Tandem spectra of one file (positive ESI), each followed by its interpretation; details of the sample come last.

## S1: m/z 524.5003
(524.4973, 471)
(507.4787, 1000) C33H63O3+ (loss of NH3)
(507.4387, 86)
(489.4684, 641) C33H61O2+ (loss of H2O + NH3)
(489.4266, 78)
(471.4583, 95) C33H59O+ (loss of 2 H2O + NH3)
(461.4531, 80)
(431.4283, 42)
(303.2684, 35)
(191.1751, 33)
(184.0752, 99)
(149.1334, 40)
(109.1022, 56) C8H13+
(88.1125, 132)
Result: The ion is C33H66NO3+. It comes off at 5.0 min.
Chance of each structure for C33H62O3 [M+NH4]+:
- CCCCCCCCCCC=CCCCCCCCCCCCCCCCCC1C(=O)OC(C)C1O (in silico): 8%
- tritriacontane-14,17,20-trione, CCCCCCCCCCCCCC(=O)CCC(=O)CCC(=O)CCCCCCCCCCCCC: 4%
- CCCCCCCCCCCCCCCC(=O)CC(=O)CCCCCCCCC(=O)CCCCCC (in silico): 4%
- none of these: 84%

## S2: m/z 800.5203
(798.0970, 44)
(782.5614, 1000)
(741.4361, 176)
(697.5253, 68)
(688.4052, 50)
(638.4322, 37)
(498.3440, 37)
(496.3484, 40)
(393.2874, 87)
(392.2885, 104)
(391.2822, 110)
(185.0739, 53)
(184.0736, 765) C5H15NO4P+
(149.0232, 45) C8H5O3+
Result: phosphatidylcholine; PC 38:9; C46H74NO8P; [M+H]+. It comes off at 5.1 min.

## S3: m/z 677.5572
(677.5593, 1000) C37H78N2O6P+ (precursor)
(675.3958, 9)
(184.0741, 435) C5H15NO4P+
(125.0018, 9)
Result: Ion C37H78N2O6P+, likely [M+H]+ of C37H77N2O6P; structure open. Class: Sphingolipids. It comes off at 5.3 min.

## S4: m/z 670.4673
(670.4660, 432) C40H64NO7+ (precursor)
(653.4393, 1000) C40H61O7+ (loss of NH3)
(635.4246, 13)
(533.3553, 50)
(519.3681, 62) C31H51O6+
(413.3263, 13)
(385.2952, 41) C22H41O5+
(119.0862, 253) C9H11+
Result: Tentative composition C40H64NO7+. It comes off at 5.4 min.

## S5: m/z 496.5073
(496.5110, 221) C32H66NO2+ (precursor)
(479.4837, 1000) C32H63O2+ (loss of NH3)
(479.4083, 34)
(478.3271, 25)
(419.3460, 18)
(414.2565, 26)
(283.1697, 21)
(193.1868, 36)
(184.0762, 37)
(151.1506, 25)
(123.1168, 16)
(109.1016, 22)
(97.1005, 25)
(83.0849, 15)
Result: The ion is C32H66NO2+. It comes off at 5.7 min.

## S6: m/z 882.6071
(865.6218, 26)
(865.5820, 164) C45H86O13P+ (loss of NH3)
(823.5228, 20)
(823.4897, 19)
(822.5385, 28)
(810.6058, 78)
(795.5950, 18)
(794.6007, 17)
(772.5947, 17)
(767.5928, 23)
(742.5709, 67)
(605.5505, 1000) C39H73O4+
(540.2980, 28)
(184.0694, 21)
Result: phosphatidylinositol; PI 36:1; C45H85O13P; [M+NH4]+. It comes off at 6.5 min.

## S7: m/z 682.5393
(682.5396, 1000) C43H72NO5+ (precursor)
(665.5165, 284) C43H69O5+ (loss of NH3)
(647.5038, 478) C43H67O4+ (loss of H2O + NH3)
(622.3234, 17)
(573.4683, 16)
(385.2755, 46) C25H37O3+
(361.2739, 82) C23H37O3+
(339.2849, 14)
(337.2748, 394) C21H37O3+
(311.2373, 78) C22H31O+
(293.2267, 44) C22H29+
(287.2368, 15)
(269.2240, 24)
(203.1798, 14)
Result: Tentative composition C43H72NO5+. It comes off at 7.1 min.

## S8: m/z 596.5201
(596.5221, 532) C36H70NO5+ (precursor)
(579.4937, 43)
(561.4863, 1000) C36H65O4+ (loss of H2O + NH3)
(339.2865, 17)
(337.2734, 350) C21H37O3+
(325.2715, 37)
(323.2618, 15)
(313.2802, 17)
(311.2547, 38)
(299.2589, 416) C18H35O3+
(297.2443, 12)
(263.2365, 23)
(245.2269, 13)
(81.0713, 12)
Result: Tentative composition C36H70NO5+. It comes off at 7.3 min.

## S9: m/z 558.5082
(558.5103, 113) C33H68NO5+ (precursor)
(541.4828, 32)
(523.4731, 1000) C33H63O4+ (loss of H2O + NH3)
(341.3020, 12)
(313.2741, 106) C19H37O3+
(285.2427, 91) C17H33O3+
(257.2109, 11)
(239.2357, 11)
Result: Tentative composition C33H68NO5+. It comes off at 7.4 min.

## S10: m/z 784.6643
(784.6593, 916) C46H90NO8+ (precursor)
(766.6550, 1000) C46H88NO7+ (loss of H2O)
(643.6005, 25) C43H79O3+
(622.6083, 62)
(604.6022, 510)
(588.6073, 26)
(586.5929, 118)
(574.5872, 19)
(309.2835, 15)
(282.2765, 17)
(264.2679, 125) C18H34N+
(236.2361, 89)
(219.1751, 56)
(184.0722, 47)
Result: [M+H]+ of C46H89NO8. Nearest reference: HexCer 40:1;O2; the fit is partial. Class: hexosylceramide. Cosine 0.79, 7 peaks. It comes off at 7.9 min.

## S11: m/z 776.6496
(776.6498, 1000) C44H91NO7P+ (precursor)
(759.7191, 7)
(759.6340, 10)
(759.5969, 7)
(720.5532, 46)
(716.4850, 68)
(694.5667, 5)
(601.5222, 13)
(579.5353, 111) C37H71O4+
(575.4941, 10)
(503.3735, 28)
(479.3722, 30)
(477.3568, 16)
(184.0740, 117) C5H15NO4P+
Result: Lipid: PC O-36:0 (C44H90NO7P, [M+H]+). It comes off at 8.0 min.

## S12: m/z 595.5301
(595.5281, 118) C37H71O5+ (precursor)
(577.5717, 321)
(577.5176, 1000) C37H69O4+ (loss of H2O)
(559.5570, 28)
(547.5693, 17)
(339.2875, 104)
(313.2737, 148) C19H37O3+
(265.2617, 18)
(254.2478, 13)
(237.2392, 67)
(236.2363, 90)
(224.2344, 12)
Result: Ion C37H71O5+, likely [M+H]+ of C37H70O5; structure open. Class: Glycerolipids. It comes off at 8.0 min.

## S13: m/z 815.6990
(815.6974, 1000) C47H96N2O6P+ (precursor)
(813.0939, 44)
(797.6882, 97) C47H94N2O5P+ (loss of H2O)
(738.6171, 6)
(614.6197, 7)
(185.1676, 8)
(184.9621, 16)
(184.8561, 6)
(184.0727, 344) C5H15NO4P+
(166.0631, 5)
(125.0002, 28) C2H6O4P+
(86.0978, 11)
Result: Level 3: SM 42:1;O2 | C47H95N2O6P | [M+H]+. It comes off at 8.1 min.

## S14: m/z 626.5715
(626.5707, 261) C38H76NO5+ (precursor)
(609.5446, 39)
(591.5348, 1000) C38H71O4+ (loss of H2O + NH3)
(353.3050, 18)
(341.3051, 16)
(339.2906, 126) C21H39O3+
(327.2901, 133) C20H39O3+
(325.2754, 14)
(313.2743, 17)
Result: Ion C38H76NO5+, likely [M+NH4]+ of C38H72O5; structure open. It comes off at 8.2 min.

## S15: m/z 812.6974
(812.6897, 804) C48H94NO8+ (precursor)
(794.6848, 1000) C48H92NO7+ (loss of H2O)
(752.5977, 13)
(671.6257, 39)
(650.6473, 61)
(632.6321, 448) C42H82NO2+
(616.6350, 17)
(614.6208, 123)
(602.6236, 17) C41H80NO+
(282.2768, 24)
(264.2674, 169)
(252.2678, 11) C17H34N+
(184.0735, 44)
Result: Level 3: C48H93NO8 | [M+H]+ | HexCer 18:1;O2/24:0 or isomer. Double-bond positions are not determined. Belongs to hexosylceramide. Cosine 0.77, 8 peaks. It comes off at 8.4 min.

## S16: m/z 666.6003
(666.6036, 347) C41H80NO5+ (precursor)
(649.5737, 38)
(648.6243, 21)
(631.5663, 1000) C41H75O4+ (loss of H2O + NH3)
(369.3457, 57)
(367.3209, 107) C23H43O3+
(365.3055, 11)
(341.3039, 10)
(339.2879, 121)
(337.2701, 10)
Result: Ion C41H80NO5+, likely [M+NH4]+ of C41H76O5; structure open. It comes off at 8.5 min.

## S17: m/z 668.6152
(668.6233, 796) C41H82NO5+ (precursor)
(651.5929, 57) C41H79O5+ (loss of NH3)
(650.6425, 78)
(633.5804, 1000) C41H77O4+ (loss of H2O + NH3)
(632.6218, 18)
(409.3283, 13)
(397.3274, 14)
(371.3466, 15)
(370.3482, 13)
(369.3368, 178) C23H45O3+
(369.2944, 13)
(339.2885, 184) C21H39O3+
Result: Ion C41H82NO5+, likely [M+NH4]+ of C41H78O5; structure open. Class: Glycerolipids. It comes off at 8.6 min.

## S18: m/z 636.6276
(636.6299, 345) C41H82NO3+ (precursor)
(618.6188, 1000) C41H80NO2+ (loss of H2O)
(600.6072, 103) C41H78NO+ (loss of 2 H2O)
(588.6035, 22)
(282.2812, 26)
(268.2642, 24)
(264.2690, 179) C18H34N+
(252.2699, 14)
(250.2531, 170) C17H32N+
(238.2543, 14)
(236.2370, 36)
Result: The ion is C41H82NO3+. Class: Sphingolipids. It comes off at 8.7 min.

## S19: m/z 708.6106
(632.6285, 166)
(603.5314, 171)
(575.5035, 579) C37H67O4+
(547.4689, 372)
(521.4545, 90) C33H61O4+
(519.4404, 238) C33H59O4+
(491.4068, 347)
(465.3925, 77) C29H53O4+
(463.3782, 419) C29H51O4+
(437.3626, 165) C27H49O4+
(435.3462, 552) C27H47O4+
(411.3469, 1000) C25H47O4+
(409.3316, 470) C25H45O4+
(59.0638, 477)
Result: Lipid: TG 40:2 (C43H78O6, [M+NH4]+). It comes off at 8.9 min.

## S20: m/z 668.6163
(668.6176, 339) C41H82NO5+ (precursor)
(651.6016, 42)
(650.6508, 19)
(650.5755, 19)
(633.5809, 1000) C41H77O4+ (loss of H2O + NH3)
(370.3654, 10)
(369.3358, 142) C23H45O3+
(367.3277, 13)
(341.3058, 13)
(339.2890, 112) C21H39O3+
Result: Ion C41H82NO5+, likely [M+NH4]+ of C41H78O5; structure open. It comes off at 8.9 min.

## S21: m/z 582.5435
(582.5458, 979) C36H72NO4+ (precursor)
(565.5928, 17)
(565.5693, 13)
(565.5413, 65)
(565.4977, 44)
(547.5594, 17)
(337.3092, 496) C22H41O2+
(309.2797, 1000) C20H37O2+
(281.2476, 358) C18H33O2+
(211.2090, 16)
(135.1147, 14)
(123.1149, 15)
(88.1123, 12)
(83.0867, 11)
Result: Ion C36H72NO4+, likely [M+NH4]+ of C36H68O4; structure open. It comes off at 9.0 min.

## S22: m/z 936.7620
(936.7491, 1000)
(919.7355, 27) C57H100NaO7+ (loss of NH3)
(901.7264, 431)
(645.4863, 33)
(639.4968, 12)
(623.5017, 15)
(621.4854, 47) C39H66NaO4+
(619.4704, 21) C39H64NaO4+
(615.4960, 12)
(601.5179, 49)
(599.5029, 68)
(575.5029, 398)
(573.4874, 19)
(309.2227, 23) C22H29O+
Result: The ion is C57H103NNaO7+. Another ion of the same compound would help confirm this. It comes off at 9.0 min.

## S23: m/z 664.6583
(664.6575, 278) C43H86NO3+ (precursor)
(646.6476, 1000) C43H84NO2+ (loss of H2O)
(628.6386, 118) C43H82NO+ (loss of 2 H2O)
(616.6364, 29)
(382.4038, 13)
(292.3000, 25)
(282.2805, 53) C18H36NO+
(278.2847, 52) C19H36N+
(264.2684, 314) C18H34N+
(252.2662, 32)
Result: Head-group and chain ions give ceramide: Cer 18:1;O2/25:0, C43H85NO3, [M+H]+. Double-bond positions are not determined. It comes off at 9.1 min.

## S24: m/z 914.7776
(914.7750, 473) C57H104NO7+ (precursor)
(896.7675, 14)
(879.7404, 1000) C57H99O6+ (loss of H2O + NH3)
(861.7275, 34)
(623.4982, 17)
(617.5078, 14)
(603.5323, 47)
(601.5168, 61) C39H69O4+
(599.5034, 56) C39H67O4+
(597.4866, 131) C39H65O4+
(577.5098, 19)
(576.5048, 18)
(575.5021, 20)
(259.2061, 15)
Result: Ion C57H104NO7+, likely [M+NH4]+ of C57H100O7; structure open. Class: Glycerolipids. It comes off at 9.1 min.

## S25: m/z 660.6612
(660.6588, 1000) C44H86NO2+ (precursor)
(643.5982, 18)
(642.6448, 161)
(630.6488, 13)
(396.4264, 8)
(387.3652, 37)
(371.3599, 13)
(370.3527, 19)
(369.3512, 33)
(361.3531, 9)
(292.3013, 48) C20H38N+
(282.2811, 32) C18H36NO+
(264.2689, 234) C18H34N+
(252.2705, 26) C17H34N+
Result: [M+H-H2O]+ of Cer 18:1;O2/26:0, C44H87NO3 (rule-based lipid annotation). Double-bond positions are not determined. It comes off at 9.3 min.

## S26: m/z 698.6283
(698.6239, 1000) C42H84NO6+ (precursor)
(663.6195, 82)
(551.5029, 60) C35H67O4+
(537.4886, 107) C34H65O4+
(523.4726, 41) C33H63O4+
(509.4597, 51) C32H61O4+
(481.4250, 72) C30H57O4+
(453.3965, 82) C28H53O4+
(439.3753, 136)
(425.3617, 289) C26H49O4+
(411.3453, 66)
(397.3375, 31)
(370.3546, 49)
(369.3514, 41) C27H45+
Result: The ion is best explained as C42H84NO6+. It comes off at 9.3 min.

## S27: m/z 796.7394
(796.7278, 1000)
(778.6191, 24)
(763.5036, 36)
(747.4753, 33)
(745.5233, 20)
(745.4897, 17)
(600.5600, 29) C36H74NO5+
(523.3568, 10)
(237.1149, 10)
(198.0869, 17)
(197.0811, 68) C10H13O4+
(184.0750, 16)
(102.1285, 260)
(60.0851, 10)
Result: The ion is C49H98NO6+. It comes off at 9.5 min.

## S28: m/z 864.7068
(847.7053, 360) C55H93NO5+•
(619.5300, 50) C39H71O5+
(599.5027, 70) C39H67O4+
(597.4885, 107) C39H65O4+
(591.4965, 1000) C37H67O5+
(577.5188, 326) C37H69O4+
(569.4532, 103)
(567.4411, 92) C37H59O4+
(565.4830, 613) C35H65O5+
(551.5027, 338) C35H67O4+
(549.4863, 73) C35H65O4+
(545.4572, 228) C35H61O4+
(543.4415, 123) C35H59O4+
(519.4426, 109) C33H59O4+
Result: The ion is C55H94NO6+. Class: Glycerolipids. It comes off at 9.5 min.

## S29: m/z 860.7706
(843.7027, 212)
(825.6940, 12)
(603.5352, 47) C39H71O4+
(601.5142, 59)
(587.4620, 32)
(577.5168, 38)
(575.5021, 239) C37H67O4+
(573.4860, 51) C37H65O4+
(561.4522, 14)
(549.4869, 1000) C35H65O4+
(547.4696, 53)
(313.2769, 15)
(88.1134, 147)
Result: The ion is C54H102NO6+. Class: Glycerolipids. It comes off at 9.6 min.

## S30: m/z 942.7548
(942.7540, 1000) C61H100NO6+ (precursor)
(925.7714, 8)
(925.7212, 35)
(907.7794, 8)
(671.5045, 8) C45H67O4+
(669.4858, 22) C45H65O4+
(623.5027, 124) C41H67O4+
(621.4860, 37) C41H65O4+
(597.4873, 119) C39H65O4+
(313.2754, 21) C19H37O3+
(267.2104, 7) C20H27+
(201.1617, 6)
Result: The ion is C61H100NO6+. Class: Glycerolipids. It comes off at 9.8 min.

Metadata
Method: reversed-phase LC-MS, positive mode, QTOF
Run type: pooled QC
Study: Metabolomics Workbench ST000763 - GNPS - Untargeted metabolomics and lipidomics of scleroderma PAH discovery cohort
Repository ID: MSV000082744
